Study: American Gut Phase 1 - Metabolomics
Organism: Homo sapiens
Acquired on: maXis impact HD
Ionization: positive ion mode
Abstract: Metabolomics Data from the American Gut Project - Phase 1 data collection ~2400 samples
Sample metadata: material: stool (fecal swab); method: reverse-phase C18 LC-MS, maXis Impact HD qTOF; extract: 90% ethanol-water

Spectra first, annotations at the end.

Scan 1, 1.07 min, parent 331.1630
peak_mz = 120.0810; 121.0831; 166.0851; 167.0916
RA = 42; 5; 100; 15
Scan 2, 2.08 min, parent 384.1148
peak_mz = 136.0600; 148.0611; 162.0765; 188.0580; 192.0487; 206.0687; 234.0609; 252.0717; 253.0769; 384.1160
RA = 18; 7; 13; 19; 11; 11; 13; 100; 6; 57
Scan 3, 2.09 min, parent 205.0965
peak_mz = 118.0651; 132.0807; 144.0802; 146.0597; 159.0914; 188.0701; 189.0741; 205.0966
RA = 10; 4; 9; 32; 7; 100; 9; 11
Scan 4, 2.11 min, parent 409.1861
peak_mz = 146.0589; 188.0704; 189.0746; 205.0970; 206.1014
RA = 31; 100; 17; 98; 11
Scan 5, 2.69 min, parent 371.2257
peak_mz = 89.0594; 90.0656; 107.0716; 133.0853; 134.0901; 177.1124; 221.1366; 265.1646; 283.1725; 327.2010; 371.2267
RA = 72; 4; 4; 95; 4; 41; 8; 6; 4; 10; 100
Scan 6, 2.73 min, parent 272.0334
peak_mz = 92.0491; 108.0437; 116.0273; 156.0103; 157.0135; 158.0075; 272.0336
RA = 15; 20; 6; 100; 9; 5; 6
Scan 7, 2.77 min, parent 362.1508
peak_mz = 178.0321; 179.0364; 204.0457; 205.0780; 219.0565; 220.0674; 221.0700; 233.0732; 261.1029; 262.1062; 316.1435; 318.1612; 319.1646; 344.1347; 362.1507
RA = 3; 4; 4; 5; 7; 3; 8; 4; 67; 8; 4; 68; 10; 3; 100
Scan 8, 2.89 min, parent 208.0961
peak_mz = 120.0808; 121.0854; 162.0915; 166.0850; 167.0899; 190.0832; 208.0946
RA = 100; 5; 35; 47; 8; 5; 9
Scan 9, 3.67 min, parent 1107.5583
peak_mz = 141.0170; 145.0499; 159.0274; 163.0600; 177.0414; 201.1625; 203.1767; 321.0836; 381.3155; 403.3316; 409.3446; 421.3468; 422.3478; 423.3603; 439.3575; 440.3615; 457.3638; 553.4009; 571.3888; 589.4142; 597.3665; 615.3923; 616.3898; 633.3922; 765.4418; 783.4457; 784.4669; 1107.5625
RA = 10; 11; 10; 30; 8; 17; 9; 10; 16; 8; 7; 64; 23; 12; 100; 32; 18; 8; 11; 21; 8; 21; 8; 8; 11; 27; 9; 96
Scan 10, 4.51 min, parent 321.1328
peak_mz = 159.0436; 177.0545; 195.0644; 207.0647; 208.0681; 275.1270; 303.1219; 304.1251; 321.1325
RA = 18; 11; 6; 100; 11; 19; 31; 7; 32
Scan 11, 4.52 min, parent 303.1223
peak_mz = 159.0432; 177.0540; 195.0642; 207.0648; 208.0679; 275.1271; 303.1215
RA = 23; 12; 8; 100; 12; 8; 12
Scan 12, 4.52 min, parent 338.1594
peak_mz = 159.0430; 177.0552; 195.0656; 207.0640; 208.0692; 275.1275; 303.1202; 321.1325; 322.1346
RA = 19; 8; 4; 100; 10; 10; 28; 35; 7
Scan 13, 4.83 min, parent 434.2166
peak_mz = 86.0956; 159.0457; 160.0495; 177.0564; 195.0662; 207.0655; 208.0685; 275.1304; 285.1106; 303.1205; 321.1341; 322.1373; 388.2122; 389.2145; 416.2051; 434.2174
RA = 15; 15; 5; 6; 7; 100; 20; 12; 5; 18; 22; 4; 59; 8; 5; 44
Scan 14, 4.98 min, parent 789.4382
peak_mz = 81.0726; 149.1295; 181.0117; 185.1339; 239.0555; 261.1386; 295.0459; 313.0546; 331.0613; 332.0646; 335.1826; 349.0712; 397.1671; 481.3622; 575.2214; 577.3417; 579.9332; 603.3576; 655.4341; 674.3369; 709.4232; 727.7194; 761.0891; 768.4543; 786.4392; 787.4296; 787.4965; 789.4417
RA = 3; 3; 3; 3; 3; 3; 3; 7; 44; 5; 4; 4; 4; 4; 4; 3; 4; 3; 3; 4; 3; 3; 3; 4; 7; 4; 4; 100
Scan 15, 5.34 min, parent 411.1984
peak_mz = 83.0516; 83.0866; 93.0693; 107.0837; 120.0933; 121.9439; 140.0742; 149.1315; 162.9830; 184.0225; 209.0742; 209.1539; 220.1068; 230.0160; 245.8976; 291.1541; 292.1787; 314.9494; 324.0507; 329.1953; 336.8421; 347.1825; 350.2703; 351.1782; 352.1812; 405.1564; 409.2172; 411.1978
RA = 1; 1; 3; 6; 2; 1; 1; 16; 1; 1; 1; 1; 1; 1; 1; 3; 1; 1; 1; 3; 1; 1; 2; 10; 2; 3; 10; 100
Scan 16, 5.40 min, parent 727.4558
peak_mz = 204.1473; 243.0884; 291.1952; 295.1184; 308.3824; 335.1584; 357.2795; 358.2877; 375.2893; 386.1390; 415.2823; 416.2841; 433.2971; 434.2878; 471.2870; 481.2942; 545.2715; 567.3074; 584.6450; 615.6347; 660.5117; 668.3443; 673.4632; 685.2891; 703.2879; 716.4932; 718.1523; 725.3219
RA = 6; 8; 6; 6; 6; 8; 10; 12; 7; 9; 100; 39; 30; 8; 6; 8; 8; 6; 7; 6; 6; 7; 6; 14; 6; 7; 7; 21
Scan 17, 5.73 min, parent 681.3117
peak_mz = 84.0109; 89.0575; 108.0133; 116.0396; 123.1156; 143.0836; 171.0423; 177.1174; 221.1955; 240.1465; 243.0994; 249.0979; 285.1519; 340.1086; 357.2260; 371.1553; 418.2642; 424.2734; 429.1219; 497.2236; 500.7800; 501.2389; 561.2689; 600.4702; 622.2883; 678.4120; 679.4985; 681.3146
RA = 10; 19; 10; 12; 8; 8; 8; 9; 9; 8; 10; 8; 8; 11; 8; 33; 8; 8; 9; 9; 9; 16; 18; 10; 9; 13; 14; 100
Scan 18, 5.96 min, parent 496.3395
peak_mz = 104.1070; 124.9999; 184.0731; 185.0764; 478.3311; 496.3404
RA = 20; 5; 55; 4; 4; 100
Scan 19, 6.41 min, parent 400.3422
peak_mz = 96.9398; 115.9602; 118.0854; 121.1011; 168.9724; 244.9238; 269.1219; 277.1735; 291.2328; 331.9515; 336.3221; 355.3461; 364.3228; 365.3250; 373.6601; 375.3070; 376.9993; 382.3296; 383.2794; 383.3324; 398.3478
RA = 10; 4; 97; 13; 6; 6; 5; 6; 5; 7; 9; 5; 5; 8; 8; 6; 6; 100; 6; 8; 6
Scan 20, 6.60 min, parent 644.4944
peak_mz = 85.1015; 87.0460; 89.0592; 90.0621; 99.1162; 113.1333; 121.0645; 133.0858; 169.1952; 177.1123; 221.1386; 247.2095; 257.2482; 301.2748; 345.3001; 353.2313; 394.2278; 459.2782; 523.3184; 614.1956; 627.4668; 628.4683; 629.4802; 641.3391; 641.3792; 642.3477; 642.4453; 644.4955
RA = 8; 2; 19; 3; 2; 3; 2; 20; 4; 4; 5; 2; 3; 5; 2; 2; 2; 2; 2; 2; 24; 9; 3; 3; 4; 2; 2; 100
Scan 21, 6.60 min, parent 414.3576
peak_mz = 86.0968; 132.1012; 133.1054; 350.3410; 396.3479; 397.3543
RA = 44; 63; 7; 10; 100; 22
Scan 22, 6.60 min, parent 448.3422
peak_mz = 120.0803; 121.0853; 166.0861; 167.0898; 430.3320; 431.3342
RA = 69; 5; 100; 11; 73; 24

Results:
1 (331.1630): Composition C18H23N2O4+; not identified further.
Peaks: 120.0810 C8H10N+ | 166.0851 C9H12NO2+
2 (384.1148): C14H17N5O8, [M+H]+: S-N6-succinyladenosine or an isomer (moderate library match). O=C(O)CC(Nc1ncnc2c1ncn2C1OC(CO)C(O)C1O)C(=O)O.
Peaks: 136.0600 C4H10NO4+ | 148.0611 C6H6N5+ | 188.0580 C10H8N2O2+• | 206.0687 C10H10N2O3+• | 252.0717 C9H10N5O4+ | 384.1160 C14H18N5O8+ (precursor)
3 (205.0965): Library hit: Tryptophan; C11H12N2O2; [M+H]+; NC(Cc1c[nH]c2ccccc12)C(=O)O. Alternative with the same formula: O=C(O)CNCc1c[nH]c2ccccc12.
Peaks: 118.0651 C8H8N+ (loss of C3H5NO2) | 132.0807 C9H10N+ (loss of C2H3NO2) | 144.0802 C10H10N+ (loss of CH3NO2) | 146.0597 C9H8NO+ (loss of C2H5NO) | 159.0914 C10H11N2+ (loss of CH2O2) | 188.0701 C11H10NO2+ (loss of NH3) | 205.0966 C11H13N2O2+ (precursor)
4 (409.1861): Composition C22H25N4O4+; not identified further.
Peaks: 146.0589 C9H8NO+ | 188.0704 C11H10NO2+ | 205.0970 C11H13N2O2+
5 (371.2257): Composition C16H35O9+; not identified further. Likely class: Organooxygen compounds. (p = 0.99).
Peaks: 89.0594 C4H9O2+ | 133.0853 C6H13O3+ | 177.1124 C8H17O4+ | 265.1646 C12H25O6+ | 327.2010 C14H31O8+ (loss of C2H4O) | 371.2267 C16H35O9+ (precursor)
6 (272.0334): Formula only (level 4): C9H9N3O5S, [M+H]+.
Peaks: 92.0491 C6H6N+ | 108.0437 C6H6NO+ | 116.0273 C3H6N3S+ | 156.0103 C6H6NO2S+ | 158.0075 C5H4NO5+ | 272.0336 C9H10N3O5S+ (precursor)
7 (362.1508): C18H20FN3O4, [M+H]+: Levofloxacin or an isomer (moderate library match). CC1COc2c(N3CCN(C)CC3)c(F)cc3c(=O)c(C(=O)O)cn1c23.
Peaks: 204.0457 C11H7FNO2+ | 219.0565 C11H8FN2O2+ | 261.1029 C14H14FN2O2+ | 316.1435 C17H19FN3O2+ (loss of CH2O2) | 318.1612 C17H21FN3O2+ (loss of CO2) | 362.1507 C18H21FN3O4+ (precursor)
8 (208.0961): [M+H]+ of N-acetylphenylalanine (C11H13NO3); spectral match. CC(=O)NC(Cc1ccccc1)C(=O)O.
Peaks: 120.0808 C8H10N+ phenylalanine immonium | 162.0915 C10H12NO+ (loss of CH2O2) | 166.0850 C9H12NO2+ (loss of C2H2O) | 208.0946 C11H14NO3+ (precursor)
9 (1107.5583): C53H86O24, [M+H]+: CC1(C)CC2C3=CCC4C5(C)CCC(OC6OC(C(=O)O)C(O)C(O)C6OC6OC(CO)C(O)C(O)C6O)C(C)(CO)C5CCC4(C)C3(C)CCC2(C)C(OC2OCC(O)C(OC3OC(CO)C(O)C(O)C3O)C2O)C1O or an isomer (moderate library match).
Peaks: 141.0170 C6H5O4+ | 145.0499 C6H9O4+ | 163.0600 C6H11O5+ | 201.1625 C15H21+ | 381.3155 C27H41O+ | 421.3468 C30H45O+ | 423.3603 C30H47O+ | 439.3575 C30H47O2+ | 615.3923 C29H59O13+ | 1107.5625 C53H87O24+ (precursor)
10 (321.1328): mycophenolic acid, C17H20O6, [M+H]+, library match (level 2). SMILES COc1c(C)c2c(c(O)c1CC=C(C)CCC(=O)O)C(=O)OC2 May be an in-source fragment of 12.
Peaks: 159.0436 C10H7O2+ | 177.0545 C10H9O3+ | 195.0644 C10H11O4+ (*c1c(O)c2c(c(C)c1OC)COC2=O) | 207.0647 C11H11O4+ (*Cc1c(O)c2c(c(C)c1OC)COC2=O) | 275.1270 C16H19O4+ (loss of CH2O2) | 303.1219 C17H19O5+ (loss of H2O) | 321.1325 C17H21O6+ (precursor)
11 (303.1223): Composition C17H19O5+; not identified further. Possibly formed in the source. Co-elutes with 10, which gives this ion as a fragment: possibly formed in the source.
Peaks: 159.0432 C10H7O2+ | 177.0540 C10H9O3+ | 195.0642 C10H11O4+ | 207.0648 C11H11O4+ (loss of C6H8O) | 275.1271 C16H19O4+ (loss of CO)
12 (338.1594): Neutral formula C17H20O6 ([M+NH4]+); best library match mycophenolic acid, SMILES COc1c(C)c2c(c(O)c1CC=C(C)CCC(=O)O)C(=O)OC2.
Peaks: 159.0430 C10H7O2+ | 177.0552 C10H9O3+ | 195.0656 C10H11O4+ (*c1c(O)c2c(c(C)c1OC)COC2=O) | 207.0640 C11H11O4+ (*Cc1c(O)c2c(c(C)c1OC)COC2=O) | 275.1275 C16H19O4+ (*CCC(C)=CCc1c(O)c2c(c(C)c1OC)COC2=O) | 321.1325 C17H21O6+ (loss of NH3)
13 (434.2166): Likely formula C23H31NO7 ([M+H]+, ion C23H32NO7+). (p = 0.93).
Candidates for C23H31NO7 [M+H]+, with the chance of each: CCC(C)C(NC(=O)CCC(C)=CCc1c(O)c2c(c(C)c1OC)COC2=O)C(=O)O (28%) | COc1c(C)c2c(c(O)c1CC=C(C)CCC(=O)NC(CC(C)C)C(=O)O)C(=O)OC2 (12%) | COc1c(C)c2c(c(OC(=O)N(C)CC(C)C)c1CC=C(C)CCC(=O)O)C(=O)OC2 (5%) | COC(=O)C(NC(=O)CCC(C)=CCc1c(O)c2c(c(C)c1OC)COC2=O)C(C)C (4%) | other (51%)
Peaks: 86.0956 C5H12N+ | 207.0655 C11H11O4+ | 285.1106 C17H17O4+ | 303.1205 C17H19O5+ | 321.1341 C20H19NO3+• | 388.2122 C22H30NO5+ (loss of CH2O2) | 416.2051 C23H30NO6+ (loss of H2O) | 434.2174 C23H32NO7+ (precursor)
14 (789.4382): Composition C41H66NaO13+; not identified further.
Peaks: 181.0117 C8H5O5+ | 239.0555 C11H11O6+ | 313.0546 C13H13O9+ | 331.0613 C11H16NaO10+ | 335.1826 C17H28NaO5+ | 349.0712 C20H13O6+ | 397.1671 C14H30NaO11+ | 481.3622 C30H50NaO3+ | 789.4417 C41H66NaO13+ (precursor)
15 (411.1984): Composition C19H32NaO8+; not identified further.
Peaks: 93.0693 C7H9+ | 120.0933 C9H12+• | 149.1315 C11H17+ | 209.1539 C13H21O2+ | 329.1953 C17H29O6+ (loss of C2H3NaO2) | 347.1825 C18H28NaO5+ (loss of CH2O2 + H2O) | 411.1978 C19H32NaO8+ (precursor)
16 (727.4558): No annotation.
17 (681.3117): Best formula C37H41FN8O2S as [M+H]+; not identified further.
Peaks: 84.0109 C3HFN2+• | 123.1156 C9H15+ | 249.0979 C14H16FNS+• | 285.1519 C18H20FNO+• | 340.1086 C21H14N3O2+ | 622.2883 C36H39FN6OS+• | 681.3146 C37H42FN8O2S+ (precursor)
18 (496.3395): LPC 16:0, C24H50NO7P, [M+H]+; lysophosphatidylcholine by its class-specific fragments. Branching and the place of the chain on the backbone are not determined.
Peaks: 104.1070 C5H14NO+ | 124.9999 C2H6O4P+ | 184.0731 C5H15NO4P+ | 496.3404 C24H51NO7P+ (precursor)
19 (400.3422): Composition C23H46NO4+; not identified further.
Peaks: 118.0854 C5H12NO2+ | 121.1011 C9H13+ | 382.3296 C23H44NO3+ (loss of H2O)
20 (644.4944): Composition C32H70NO11+; not identified further.
Peaks: 85.1015 C6H13+ | 89.0592 C4H9O2+ | 99.1162 C7H15+ | 121.0645 C8H9O+ | 133.0858 C6H13O3+ | 169.1952 C12H25+ | 177.1123 C8H17O4+ | 221.1386 C10H21O5+ | 301.2748 C21H35N+• | 345.3001 C20H41O4+ | 353.2313 C20H33O5+ | 459.2782 C20H43O11+ | 627.4668 C32H67O11+ (loss of NH3) | 644.4955 C32H70NO11+ (precursor)
21 (414.3576): Composition C24H48NO4+; not identified further. (p = 1.00).
Peaks: 86.0968 C5H12N+ | 132.1012 C6H14NO2+ | 350.3410 C23H44NO+ (loss of CH2O2 + H2O) | 396.3479 C24H46NO3+ (loss of H2O)
22 (448.3422): Composition C27H46NO4+; not identified further.
Peaks: 120.0803 C8H10N+ | 166.0861 C9H12NO2+ | 430.3320 C27H44NO3+ (loss of H2O)
